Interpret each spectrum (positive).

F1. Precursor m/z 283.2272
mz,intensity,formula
57.0708,534,C4H9+
67.0551,547,C5H7+
69.0708,502,C5H9+
79.0550,273,C6H7+
81.0706,648,C6H9+
89.0604,602,
93.0706,440,C7H9+
95.0863,937,C7H11+
107.0860,345,C8H11+
109.1018,494,C8H13+
114.9619,579,
121.1017,264,C9H13+
125.0965,319,C8H13O+
247.1697,279,
265.1809,368,
265.2167,999,C17H29O2+ loss of H2O
266.2183,250,
283.2271,269,C17H31O3+ (precursor)
Annotation: Ion C17H31O3+, likely [M+H]+ of C17H30O3; structure open. (p = 0.94). RT 14.6 min.

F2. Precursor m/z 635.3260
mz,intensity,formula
107.0489,11,C7H7O+
137.0601,46,C8H9O2+
203.0534,40,C6H12NaO6+
311.2201,23,C16H32NaO4+
411.2715,107,
412.2775,15,
427.2671,114,
428.2713,22,
455.2648,51,C22H40NaO8+
473.2739,251,C22H42NaO9+
474.2788,71,
536.5231,12,
635.3272,999,C28H52NaO14+ (precursor)
Annotation: Ion C28H52NaO14+, likely [M+Na]+ of C28H52O14; structure open. (p = 0.96). RT 14.6 min.
Candidates for C28H52O14 [M+Na]+, with the chance of each: CC(CCCCCCCCCCCC(CC(=O)O)OC1OC(CO)C(O)C(O)C1O)OC1OC(CO)C(O)C(O)C1O (in silico), p=6%; O=C(O)C(O)CCCCCCCCCCCCCCOC1OC(CO)C(OC2OC(CO)C(O)C(O)C2O)C(O)C1O, p=5%; O=C(O)CCCCCCCCCCCCCC(O)COC1OC(CO)C(OC2OC(CO)C(O)C(O)C2O)C(O)C1O, p=4%; other, p=85%

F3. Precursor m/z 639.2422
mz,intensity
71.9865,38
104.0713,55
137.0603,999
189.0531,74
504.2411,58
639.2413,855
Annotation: No annotation. RT 14.6 min.

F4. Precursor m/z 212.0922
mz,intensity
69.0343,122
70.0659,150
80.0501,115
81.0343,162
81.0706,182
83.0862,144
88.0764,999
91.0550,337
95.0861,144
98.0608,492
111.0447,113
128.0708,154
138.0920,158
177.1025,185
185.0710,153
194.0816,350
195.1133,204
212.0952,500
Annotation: Unknown. RT 14.7 min.

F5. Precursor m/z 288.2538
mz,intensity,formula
57.0708,340,C4H9+
67.0551,65,C5H7+
81.0706,68,C6H9+
83.0861,50,C6H11+
85.0654,54,C5H9O+
90.9772,32,
95.0862,89,C7H11+
97.1017,31,C7H13+
105.0704,32,C8H9+
109.1018,135,C8H13+
119.0858,38,C9H11+
127.1122,144,C8H15O+
147.0804,30,
159.0809,33,
183.1749,596,C12H23O+
184.1783,106,
271.1696,72,
288.2541,999,C16H34NO3+ (precursor)
Annotation: Ion formula C16H34NO3+; adduct and structure open. (p = 1.00). RT 14.7 min.

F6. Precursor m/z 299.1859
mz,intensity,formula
57.0343,331,C3H5O+
67.0552,448,C5H7+
81.0707,621,C6H9+
89.0604,557,C4H9O2+
93.0708,362,C7H9+
95.0863,401,C7H11+
106.0505,553,
107.0863,290,C8H11+
125.0969,275,C8H13O+
131.0497,442,C9H7O+
131.0861,372,C10H11+
145.1020,323,C11H13+
245.1541,404,C16H21O2+ loss of 3 H2O
263.1650,475,C16H23O3+ loss of 2 H2O
281.1757,999,C16H25O4+ loss of H2O
282.1726,440,
283.1761,706,
299.1861,296,C16H27O5+ (precursor)
Annotation: Ion formula C16H27O5+; adduct and structure open. (p = 0.99). RT 14.8 min.
Candidates for C16H26O5 [M+H]+, with the chance of each: Artemether, COC1OC2OC3(C)CCC4C(C)CCC(C1C)C24OO3, p=14%; other, p=86%

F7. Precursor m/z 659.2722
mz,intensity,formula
107.0501,145,C7H7O+
122.0607,33,
137.0601,108,C8H9O2+
166.0861,39,
172.0400,171,C10H6NO2+
198.0918,99,C13H12NO+
204.0663,306,C11H10NO3+
215.1192,71,C13H15N2O+
243.1138,982,C14H15N2O2+
244.1165,180,
285.1246,850,C16H17N2O3+
286.1275,155,
301.1180,47,
303.1348,999,C16H19N2O4+
304.1383,175,
357.1465,31,
627.2472,165,C34H35N4O8+ loss of CH4O
628.2482,92,
Annotation: Ion C35H39N4O9+, likely [M+H]+ of C35H38N4O9; structure open. Likely class: Tetrapyrroles and derivatives. (p = 0.92). RT 14.8 min.
Candidates for C35H38N4O9 [M+H]+, with the chance of each: COC(=O)C1C(=O)c2c([nH]c(Cc3[nH]c(C=O)c(C)c3CCO)c2C)C1c1[nH]c(C=C2NC(=O)C(C3CO3)=C2C)c(C)c1CCC(=O)O (in silico), p=10%; other, p=90%

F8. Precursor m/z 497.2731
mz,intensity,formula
70.0657,54,
107.0498,47,C7H7O+
180.9670,31,
203.0530,400,C6H12NaO6+
245.0639,157,C8H14NaO7+
317.2098,999,C18H30NaO3+
318.2143,271,
381.7521,34,
392.1637,30,
420.1740,33,
497.2736,732,C24H42NaO9+ (precursor)
Annotation: Ion C24H42NaO9+, likely [M+Na]+ of C24H42O9; structure open. (p = 0.97). RT 14.8 min.

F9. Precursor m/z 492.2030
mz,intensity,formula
93.0704,140,C7H9+
103.0546,114,C8H7+
121.0654,635,C8H9O+
137.0603,584,C8H9O2+
201.0556,370,C12H9O3+
262.0627,162,
265.0869,113,C17H13O3+
277.0872,216,C18H13O3+
290.0583,155,C18H10O4+•
293.0801,160,
305.0812,311,
307.0971,255,
325.1084,485,C19H17O5+
337.1078,316,
355.1181,111,
462.1919,442,
463.1951,110,
492.2020,999,C28H30NO7+ (precursor)
Annotation: Ion formula C28H30NO7+; adduct and structure open. Likely class: 2-arylbenzofuran flavonoids. (p = 0.99). RT 14.8 min.

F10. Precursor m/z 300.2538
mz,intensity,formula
67.0549,406,C5H7+
69.0706,543,C5H9+
79.0548,454,C6H7+
81.0706,662,C6H9+
89.0604,999,
91.0548,401,C7H7+
93.0705,485,C7H9+
95.0861,679,C7H11+
106.0505,542,
107.0863,389,C8H11+
109.1016,483,C8H13+
125.0965,566,C8H13O+
133.0862,430,
133.1018,482,C10H13+
265.1804,814,
283.1759,597,
283.1899,625,
300.2541,506,C17H34NO3+ (precursor)
Annotation: Ion formula C17H34NO3+; adduct and structure open. (p = 0.93). RT 14.9 min.

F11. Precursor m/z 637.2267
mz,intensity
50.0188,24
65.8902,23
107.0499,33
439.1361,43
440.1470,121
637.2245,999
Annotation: Not annotated. RT 14.9 min.

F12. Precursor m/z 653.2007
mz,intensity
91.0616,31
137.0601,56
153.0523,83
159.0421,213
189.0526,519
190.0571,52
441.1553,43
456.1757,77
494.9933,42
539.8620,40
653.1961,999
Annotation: Unknown. RT 15.0 min.

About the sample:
Species: Cyrtopodium glutiniferum
Acquired on: Q Exactive Plus
Preparation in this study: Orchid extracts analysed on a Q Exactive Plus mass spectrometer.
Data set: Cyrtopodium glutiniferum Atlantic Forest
